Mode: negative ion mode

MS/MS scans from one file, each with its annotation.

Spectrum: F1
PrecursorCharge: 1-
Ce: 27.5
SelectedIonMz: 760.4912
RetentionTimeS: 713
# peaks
59.0137	5 (C2H3O2-);
61.9883	6;
78.9590	12 (O3P-);
140.0121	8 (C2H7NO4P-);
152.9956	4 (C3H6O5P-);
196.0373	7 (C5H11NO5P-);
229.1974	6;
253.2172	100 (C16H29O2-);
255.2325	7 (C16H31O2-);
281.2494	4 (C18H33O2-);
283.2429	36 (C21H31-);
327.2327	35 (C22H31O2-);
450.2606	5;
496.4307	4;
564.8369	4
//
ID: [M-H]- of PE 16:1_22:6, C43H72NO8P (rule-based lipid annotation).

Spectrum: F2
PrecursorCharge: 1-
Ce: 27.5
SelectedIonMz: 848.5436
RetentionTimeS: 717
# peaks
78.9590	18 (O3P-);
253.2171	100 (C16H29O2-);
279.2324	28 (C18H31O2-);
283.2423	29 (C21H31-);
327.2336	28 (C22H31O2-)
//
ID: Ion C47H79NO10P-, likely [M+HCOO]- of C46H78NO8P; structure open.

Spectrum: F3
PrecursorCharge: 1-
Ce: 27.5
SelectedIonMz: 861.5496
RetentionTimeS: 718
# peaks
78.9591	39 (O3P-);
152.9956	17 (C3H6O5P-);
241.0115	28 (C6H10O8P-);
281.2484	100 (C18H33O2-)
//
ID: Ion C45H82O13P-, likely [M-H]- of C45H83O13P; structure open.

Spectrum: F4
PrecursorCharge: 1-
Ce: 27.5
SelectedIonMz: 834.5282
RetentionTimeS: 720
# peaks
78.9590	34 (O3P-);
96.9695	5 (H2O4P-);
152.9958	52 (C3H6O5P-);
283.2346	5;
283.2643	100 (C18H35O2-);
327.2324	4 (C22H31O2-);
419.2564	13 (C21H40O6P-);
437.2674	4 (C21H42O7P-)
//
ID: Ion C46H77NO10P-, likely [M-H]- of C46H78NO10P; structure open.

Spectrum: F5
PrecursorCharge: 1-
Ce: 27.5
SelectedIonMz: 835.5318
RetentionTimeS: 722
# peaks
78.9590	90 (O3P-);
152.9959	100 (C3H6O5P-);
241.0116	37 (C6H10O8P-);
255.2326	65 (C16H31O2-);
281.2488	65 (C18H33O2-);
283.2646	94 (C18H35O2-);
284.2679	56
//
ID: phosphatidylinositol; PI 16:0_18:1; C43H81O13P; [M-H]-.

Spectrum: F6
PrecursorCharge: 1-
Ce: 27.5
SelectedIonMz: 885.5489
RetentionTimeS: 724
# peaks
78.9591	68 (O3P-);
96.9696	17 (H2O4P-);
103.1009	6;
152.9960	30 (C3H6O5P-);
223.0017	7 (C6H8O7P-);
241.0118	45 (C6H10O8P-);
283.2639	100 (C18H35O2-);
303.2326	28 (C20H31O2-);
383.9868	4;
631.5366	5;
698.7159	7;
719.0284	5;
773.3370	5;
793.6519	5;
854.8594	5
//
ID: Fragments are those of a phosphatidylinositol. Mass fits PI 18:0_20:4, C47H83O13P, as [M-H]-.

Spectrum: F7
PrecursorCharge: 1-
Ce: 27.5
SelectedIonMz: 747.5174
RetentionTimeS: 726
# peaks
78.9590	8 (O3P-);
152.9958	9 (C3H6O5P-);
255.2329	44 (C16H31O2-);
281.2484	100 (C18H33O2-)
//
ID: [M-H]- of PG 16:0_18:1, C40H77O10P (rule-based lipid annotation).

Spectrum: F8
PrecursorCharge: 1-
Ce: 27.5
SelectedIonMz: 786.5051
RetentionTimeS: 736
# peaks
78.9590	34 (O3P-);
140.0115	14 (C2H7NO4P-);
152.9957	32 (C3H6O5P-);
196.0380	9 (C5H11NO5P-);
279.2049	9;
279.2329	100 (C18H31O2-);
281.2486	53 (C18H33O2-);
283.2423	32 (C21H31-);
283.2661	46;
303.2330	21 (C20H31O2-);
327.2331	35 (C22H31O2-)
//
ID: Lipid: PE 40:8 (C45H74NO8P, [M-H]-).

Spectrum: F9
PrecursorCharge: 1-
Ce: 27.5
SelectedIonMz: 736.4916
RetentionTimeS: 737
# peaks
68.9831	9;
78.9590	11 (O3P-);
140.0116	9 (C2H7NO4P-);
253.2171	100 (C16H29O2-);
259.2426	13 (C19H31-);
303.2328	91 (C20H31O2-)
//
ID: PE 16:1_20:4, C41H72NO8P, [M-H]-; phosphatidylethanolamine by its class-specific fragments.

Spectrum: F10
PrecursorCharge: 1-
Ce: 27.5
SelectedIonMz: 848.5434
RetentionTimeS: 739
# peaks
78.9590	71 (O3P-);
115.9209	41;
179.8919	29;
253.2170	100 (C16H29O2-);
283.2430	32 (C21H31-);
327.2326	38 (C22H31O2-)
//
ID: Ion C47H79NO10P-, likely [M+HCOO]- of C46H78NO8P; structure open.

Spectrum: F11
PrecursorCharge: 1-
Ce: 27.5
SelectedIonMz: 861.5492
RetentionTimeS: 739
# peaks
78.9590	64 (O3P-);
152.9959	31 (C3H6O5P-);
241.0116	62 (C6H10O8P-);
279.2329	99 (C18H31O2-);
283.2643	100 (C18H35O2-)
//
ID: Lipid: PI 18:0_18:2 (C45H83O13P, [M-H]-).

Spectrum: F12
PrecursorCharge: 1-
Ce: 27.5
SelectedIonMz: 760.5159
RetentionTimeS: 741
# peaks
78.9591	28 (O3P-);
152.9957	35 (C3H6O5P-);
253.2174	31 (C16H29O2-);
255.2329	100 (C16H31O2-);
281.2273	20 (C21H29-);
281.2484	26 (C18H33O2-)
//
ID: Ion C40H75NO10P-, likely [M-H]- of C40H76NO10P; structure open.

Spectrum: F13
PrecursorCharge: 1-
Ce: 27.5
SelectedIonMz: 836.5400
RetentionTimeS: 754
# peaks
78.9589	45 (O3P-);
152.9959	59 (C3H6O5P-);
241.2180	18 (C15H29O2-);
283.2357	5;
283.2646	100 (C18H35O2-);
284.2666	14;
327.2313	9 (C15H36O5P-);
329.2486	10 (C22H33O2-);
419.2537	9
//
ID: Ion C46H79NO10P-, likely [M-H]- of C46H80NO10P; structure open.

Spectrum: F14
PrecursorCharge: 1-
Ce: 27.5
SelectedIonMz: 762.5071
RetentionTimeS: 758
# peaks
78.9589	13 (O3P-);
140.0116	12 (C2H7NO4P-);
196.0379	6 (C5H11NO5P-);
259.2430	17 (C19H31-);
279.2328	88 (C18H31O2-);
303.2328	100 (C20H31O2-)
//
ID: Head-group and chain ions give phosphatidylethanolamine: PE 18:2_20:4, C43H74NO8P, [M-H]-.

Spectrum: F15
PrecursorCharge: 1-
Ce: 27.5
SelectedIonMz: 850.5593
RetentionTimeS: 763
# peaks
78.9590	10 (O3P-);
161.0375	4 (C6H10O3P-);
168.0426	7 (C4H11NO4P-);
205.1958	5 (C15H25-);
224.0690	5 (C7H15NO5P-);
259.2426	14 (C19H31-);
279.2327	100 (C18H31O2-);
303.2328	79 (C20H31O2-);
504.3108	7 (C25H47NO7P-);
635.7388	4;
821.7711	4
//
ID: Ion C47H81NO10P-, likely [M+HCOO]- of C46H80NO8P; structure open.

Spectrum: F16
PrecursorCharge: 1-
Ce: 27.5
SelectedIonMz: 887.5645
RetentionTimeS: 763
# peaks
63.0654	7;
78.9590	72 (O3P-);
90.9370	8;
96.9694	23 (H2O4P-);
125.1514	6;
152.9957	30 (C3H6O5P-);
153.0786	6;
223.0006	20 (C6H8O7P-);
241.0117	60 (C6H10O8P-);
283.2640	100 (C18H35O2-);
305.2482	70 (C20H33O2-);
362.2045	7;
556.8729	8
//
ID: [M-H]- of PI 18:0_20:3, C47H85O13P (rule-based lipid annotation). Double-bond positions are not determined.

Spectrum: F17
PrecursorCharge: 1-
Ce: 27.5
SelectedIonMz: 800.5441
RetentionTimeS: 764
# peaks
78.9589	4 (O3P-);
227.2013	7 (C14H27O2-);
253.2171	45 (C16H29O2-);
279.2328	100 (C18H31O2-);
305.2482	9 (C20H33O2-)
//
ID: Ion C43H79NO10P-, likely [M+HCOO]- of C42H78NO8P; structure open. Class: Glycerophospholipids.

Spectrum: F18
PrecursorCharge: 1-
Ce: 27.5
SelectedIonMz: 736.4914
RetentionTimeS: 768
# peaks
68.9500	9;
68.9828	16;
78.9590	9 (O3P-);
140.0116	13 (C2H7NO4P-);
196.0375	8 (C5H11NO5P-);
227.2017	8 (C14H27O2-);
255.2328	100 (C16H31O2-);
257.2275	23 (C19H29-);
301.2172	57 (C20H29O2-)
//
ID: Fragments are those of a phosphatidylethanolamine. Mass fits PE 16:0_20:5, C41H72NO8P, as [M-H]-.
